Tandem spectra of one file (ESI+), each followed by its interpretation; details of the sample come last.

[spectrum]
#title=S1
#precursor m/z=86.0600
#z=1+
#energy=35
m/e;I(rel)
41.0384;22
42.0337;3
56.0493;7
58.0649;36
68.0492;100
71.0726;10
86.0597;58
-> Ion C4H8NO+, likely [M+H]+ of C4H7NO; structure open. Confidence 0.91. Retention time: 3.4 min.
Peaks: 41.0384 = C3H5+ (CH3NO lost) | 56.0493 = C3H6N+ (CH2O lost) | 58.0649 = C3H8N+ (CO lost) | 68.0492 = C4H6N+ (H2O lost) | 86.0597 = C4H8NO+ (precursor)

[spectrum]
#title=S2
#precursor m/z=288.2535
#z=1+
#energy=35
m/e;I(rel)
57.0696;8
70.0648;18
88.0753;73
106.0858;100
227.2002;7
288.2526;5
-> [M+H]+, C16H33NO3, CCCCCCCCCCCC(=O)N(CCO)CCO, Lauryl diethanolamide [level 2] Chain, branch and double-bond positions are not determined. Retention time: 3.4 min.
Peaks: 57.0696 = C4H9+ | 70.0648 = C4H8N+ | 88.0753 = C4H10NO+ | 106.0858 = C4H12NO2+ | 227.2002 = C14H27O2+ (C2H7NO lost) | 288.2526 = C16H34NO3+ (precursor)

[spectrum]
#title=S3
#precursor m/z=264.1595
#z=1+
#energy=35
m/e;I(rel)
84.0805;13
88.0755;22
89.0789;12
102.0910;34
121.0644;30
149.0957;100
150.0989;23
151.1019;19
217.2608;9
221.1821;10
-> Ion C15H22NO3+, likely [M+H]+ of C15H21NO3; structure open. Confidence 0.97. Retention time: 3.4 min.
Peaks: 84.0805 = C5H10N+ | 88.0755 = C4H10NO+ | 102.0910 = C5H12NO+ | 121.0644 = C8H9O+ | 149.0957 = C10H13O+
Candidates for C15H21NO3 [M+H]+, with the chance of each: 0.06 2-(4-methoxyphenyl)-2-methyl-1-morpholin-4-ylpropan-1-one, COc1ccc(C(C)(C)C(=O)N2CCOCC2)cc1 | 0.04 1-(4-methoxyphenyl)-2-methyl-2-morpholin-4-ylpropan-1-one, COc1ccc(C(=O)C(C)(C)N2CCOCC2)cc1 | 0.03 2-(2-methoxyphenyl)-2-methyl-1-morpholin-4-ylpropan-1-one, COc1ccccc1C(C)(C)C(=O)N1CCOCC1 | 0.87 not listed

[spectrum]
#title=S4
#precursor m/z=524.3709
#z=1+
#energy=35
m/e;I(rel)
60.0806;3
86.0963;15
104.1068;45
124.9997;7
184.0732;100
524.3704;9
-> Level 3: LPC 18:0 | C26H54NO7P | [M+H]+. Branching and the place of the chain on the backbone are not determined. Retention time: 3.5 min.
Peaks: 86.0963 = C5H12N+ | 104.1068 = C5H14NO+ | 124.9997 = C2H6O4P+ | 184.0732 = C5H15NO4P+ | 524.3704 = C26H55NO7P+ (precursor)

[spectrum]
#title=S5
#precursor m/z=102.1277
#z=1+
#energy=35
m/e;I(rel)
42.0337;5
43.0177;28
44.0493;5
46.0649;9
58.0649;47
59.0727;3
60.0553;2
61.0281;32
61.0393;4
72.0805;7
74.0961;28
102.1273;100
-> Ion C6H16N+, likely [M+H]+ of C6H15N; structure open. Likely class: Organonitrogen compounds. Confidence 0.91. Retention time: 3.5 min.
Peaks: 44.0493 = C2H6N+ (C4H10 lost) | 46.0649 = C2H8N+ (C4H8 lost) | 58.0649 = C3H8N+ (C3H8 lost) | 72.0805 = C4H10N+ (C2H6 lost) | 74.0961 = C4H12N+ (C2H4 lost) | 102.1273 = C6H16N+ (precursor)
Candidates for C6H15N [M+H]+, with the chance of each: 0.62 Triethylamine, CCN(CC)CC | 0.38 not listed

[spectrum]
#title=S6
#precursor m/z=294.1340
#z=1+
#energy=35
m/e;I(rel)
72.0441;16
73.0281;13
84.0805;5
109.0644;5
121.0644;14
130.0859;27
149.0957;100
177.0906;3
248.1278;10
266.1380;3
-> Ion C15H20NO5+, likely [M+H]+ of C15H19NO5; structure open. Confidence 0.97. Retention time: 3.5 min.
Peaks: 72.0441 = C3H6NO+ | 73.0281 = C3H5O2+ | 84.0805 = C5H10N+ | 109.0644 = C7H9O+ | 121.0644 = C8H9O+ | 130.0859 = C6H12NO2+ | 149.0957 = C10H13O+ | 248.1278 = C14H18NO3+ (CH2O2 lost)

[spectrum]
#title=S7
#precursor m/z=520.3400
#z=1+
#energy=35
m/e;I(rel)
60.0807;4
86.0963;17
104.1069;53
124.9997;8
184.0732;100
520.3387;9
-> lysophosphatidylcholine; LPC 18:2; C26H50NO7P; [M+H]+. Retention time: 3.5 min.
Peaks: 86.0963 = C5H12N+ | 104.1069 = C5H14NO+ | 124.9997 = C2H6O4P+ | 184.0732 = C5H15NO4P+ | 520.3387 = C26H51NO7P+ (precursor)

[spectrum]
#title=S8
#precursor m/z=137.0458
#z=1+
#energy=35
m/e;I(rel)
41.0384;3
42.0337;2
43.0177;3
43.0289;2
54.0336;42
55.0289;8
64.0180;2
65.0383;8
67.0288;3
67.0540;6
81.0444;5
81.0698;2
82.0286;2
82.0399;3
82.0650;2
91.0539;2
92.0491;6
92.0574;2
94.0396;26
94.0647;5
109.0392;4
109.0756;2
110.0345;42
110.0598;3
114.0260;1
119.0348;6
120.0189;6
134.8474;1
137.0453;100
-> Level 3: C5H4N4O | [M+H]+ | Allopurinol or isomer | Oc1ncnc2n[nH]cc12. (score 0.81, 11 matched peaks). Retention time: 3.5 min.
Peaks: 54.0336 = C3H4N+ (C2HN3O lost) | 64.0180 = C4H2N+ (CH3N3O lost) | 67.0288 = C3H3N2+ (C2H2N2O lost) | 81.0444 = C4H5N2+ (CN2O lost) | 82.0286 = C4H4NO+ (CHN3 lost) | 82.0399 = C3H4N3+ (C2HNO lost) | 94.0396 = C4H4N3+ (HNCO lost) | 110.0345 = C4H4N3O+ (HCN lost) | 119.0348 = C5H3N4+ (H2O lost) | 137.0453 = C5H5N4O+ (precursor)

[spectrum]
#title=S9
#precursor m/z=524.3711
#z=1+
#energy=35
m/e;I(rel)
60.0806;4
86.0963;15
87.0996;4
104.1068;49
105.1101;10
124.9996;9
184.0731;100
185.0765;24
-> LPC 18:0, C26H54NO7P, [M+H]+; lysophosphatidylcholine by its class-specific fragments. Retention time: 3.5 min.
Peaks: 60.0806 = C3H10N+ | 86.0963 = C5H12N+ | 104.1068 = C5H14NO+ | 124.9996 = C2H6O4P+ | 184.0731 = C5H15NO4P+

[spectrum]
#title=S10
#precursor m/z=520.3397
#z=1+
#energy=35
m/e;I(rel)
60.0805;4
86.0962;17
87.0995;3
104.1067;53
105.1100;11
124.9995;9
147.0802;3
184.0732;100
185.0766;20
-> Lipid: LPC 18:2 (C26H50NO7P, [M+H]+). Double-bond position and branching are not determined. Retention time: 3.5 min.
Peaks: 60.0805 = C3H10N+ | 86.0962 = C5H12N+ | 104.1067 = C5H14NO+ | 124.9995 = C2H6O4P+ | 184.0732 = C5H15NO4P+

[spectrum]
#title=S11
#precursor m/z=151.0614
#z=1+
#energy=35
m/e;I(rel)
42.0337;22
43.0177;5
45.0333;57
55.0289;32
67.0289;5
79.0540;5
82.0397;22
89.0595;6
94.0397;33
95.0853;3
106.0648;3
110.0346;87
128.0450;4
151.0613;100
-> The ion is C6H7N4O+. Confidence 1.00. Retention time: 3.5 min.
Peaks: 42.0337 = C2H4N+ | 43.0177 = C2H3O+ | 45.0333 = C2H5O+ | 55.0289 = C2H3N2+ (C4H4N2O lost) | 67.0289 = C3H3N2+ (C3H4N2O lost) | 82.0397 = C3H4N3+ (C3H3NO lost) | 94.0397 = C4H4N3+ (C2H3NO lost) | 110.0346 = C4H4N3O+ (C2H3N lost) | 151.0613 = C6H7N4O+ (precursor)

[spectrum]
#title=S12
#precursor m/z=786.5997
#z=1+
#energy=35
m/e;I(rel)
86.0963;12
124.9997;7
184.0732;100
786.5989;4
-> The ion is C44H85NO8P+. Likely class: Glycerophospholipids. Confidence 1.00. Retention time: 3.5 min.
Peaks: 86.0963 = C5H12N+ | 124.9997 = C2H6O4P+ | 184.0732 = C5H15NO4P+ | 786.5989 = C44H85NO8P+ (precursor)

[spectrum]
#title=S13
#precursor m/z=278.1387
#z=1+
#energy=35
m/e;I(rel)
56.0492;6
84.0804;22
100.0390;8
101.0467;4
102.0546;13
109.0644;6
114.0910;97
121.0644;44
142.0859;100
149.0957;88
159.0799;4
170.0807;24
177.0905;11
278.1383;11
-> The ion is C15H20NO4+. Confidence 0.99. Retention time: 3.5 min.
Peaks: 56.0492 = C3H6N+ | 84.0804 = C5H10N+ | 100.0390 = C4H6NO2+ | 102.0546 = C4H8NO2+ | 109.0644 = C7H9O+ | 114.0910 = C6H12NO+ | 121.0644 = C8H9O+ | 142.0859 = C7H12NO2+ | 149.0957 = C10H13O+ | 159.0799 = C11H11O+ | 170.0807 = C8H12NO3+ | 177.0905 = C11H13O2+ | 278.1383 = C15H20NO4+ (precursor)

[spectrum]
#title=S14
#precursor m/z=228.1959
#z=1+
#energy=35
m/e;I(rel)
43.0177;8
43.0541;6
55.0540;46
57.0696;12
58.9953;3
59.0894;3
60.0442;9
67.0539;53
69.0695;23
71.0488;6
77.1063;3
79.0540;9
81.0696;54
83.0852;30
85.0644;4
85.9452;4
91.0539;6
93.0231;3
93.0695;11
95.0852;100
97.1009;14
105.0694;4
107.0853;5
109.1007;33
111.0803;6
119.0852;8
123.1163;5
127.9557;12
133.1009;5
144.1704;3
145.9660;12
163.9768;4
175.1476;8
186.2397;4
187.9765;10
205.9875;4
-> The ion is C13H26NO2+. Confidence 1.00. Retention time: 3.5 min.
Peaks: 43.0177 = C2H3O+ | 43.0541 = C3H7+ | 55.0540 = C4H7+ | 57.0696 = C4H9+ | 60.0442 = C2H6NO+ | 67.0539 = C5H7+ | 69.0695 = C5H9+ | 71.0488 = C4H7O+ | 79.0540 = C6H7+ | 81.0696 = C6H9+ | 83.0852 = C6H11+ | 91.0539 = C7H7+ | 93.0695 = C7H9+ | 95.0852 = C7H11+ | 97.1009 = C7H13+ | 105.0694 = C8H9+ | 107.0853 = C8H11+ | 109.1007 = C8H13+ | 111.0803 = C7H11O+ | 119.0852 = C9H11+ | 123.1163 = C9H15+ | 133.1009 = C10H13+ (C3H13NO2 lost) | 175.1476 = C13H19+ (2 H2O + NH3 lost)

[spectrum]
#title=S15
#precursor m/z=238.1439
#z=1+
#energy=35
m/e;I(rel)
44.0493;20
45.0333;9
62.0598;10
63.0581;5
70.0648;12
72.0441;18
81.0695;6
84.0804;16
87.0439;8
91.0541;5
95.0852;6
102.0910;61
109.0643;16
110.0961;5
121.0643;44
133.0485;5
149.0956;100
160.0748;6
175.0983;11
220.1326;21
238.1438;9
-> Not annotated. Retention time: 3.5 min.

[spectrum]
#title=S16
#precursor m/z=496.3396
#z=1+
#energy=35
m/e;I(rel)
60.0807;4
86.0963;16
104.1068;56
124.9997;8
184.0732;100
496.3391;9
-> Level 3: LPC 16:0 | C24H50NO7P | [M+H]+. Retention time: 3.5 min.
Peaks: 86.0963 = C5H12N+ | 104.1068 = C5H14NO+ | 124.9997 = C2H6O4P+ | 184.0732 = C5H15NO4P+ | 496.3391 = C24H51NO7P+ (precursor)

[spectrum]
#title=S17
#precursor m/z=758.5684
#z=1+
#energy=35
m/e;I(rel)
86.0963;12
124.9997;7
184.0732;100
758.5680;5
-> [M+H]+ of PC 34:2, C42H80NO8P. Confidence 0.97. Retention time: 3.5 min.
Peaks: 86.0963 = C5H12N+ | 124.9997 = C2H6O4P+ | 184.0732 = C5H15NO4P+ | 758.5680 = C42H81NO8P+ (precursor)

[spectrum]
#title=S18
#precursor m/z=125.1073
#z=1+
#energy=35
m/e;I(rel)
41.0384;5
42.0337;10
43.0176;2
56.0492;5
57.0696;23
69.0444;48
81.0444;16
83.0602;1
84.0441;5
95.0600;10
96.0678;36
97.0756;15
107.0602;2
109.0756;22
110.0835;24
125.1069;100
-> The ion is C7H13N2+. Confidence 1.00. Retention time: 3.5 min.
Peaks: 41.0384 = C3H5+ (C4H8N2 lost) | 42.0337 = C2H4N+ (C5H9N lost) | 56.0492 = C3H6N+ (C4H7N lost) | 57.0696 = C4H9+ (C3H4N2 lost) | 69.0444 = C3H5N2+ (C4H8 lost) | 81.0444 = C4H5N2+ (C3H8 lost) | 95.0600 = C5H7N2+ (C2H6 lost) | 97.0756 = C5H9N2+ (C2H4 lost) | 109.0756 = C6H9N2+ (CH4 lost) | 125.1069 = C7H13N2+ (precursor)

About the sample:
Species: Homo sapiens
Mass spectrometer: Thermo Orbitrap Fusion Lumos Tribrid
Clinical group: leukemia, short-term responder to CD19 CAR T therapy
Treatment: CD19 CAR T cell therapy
Time: day 28 after CAR T infusion
Method: HILIC positive
Material: bone marrow serum
Sample metadata: sample source: Bone marrow serum
Project: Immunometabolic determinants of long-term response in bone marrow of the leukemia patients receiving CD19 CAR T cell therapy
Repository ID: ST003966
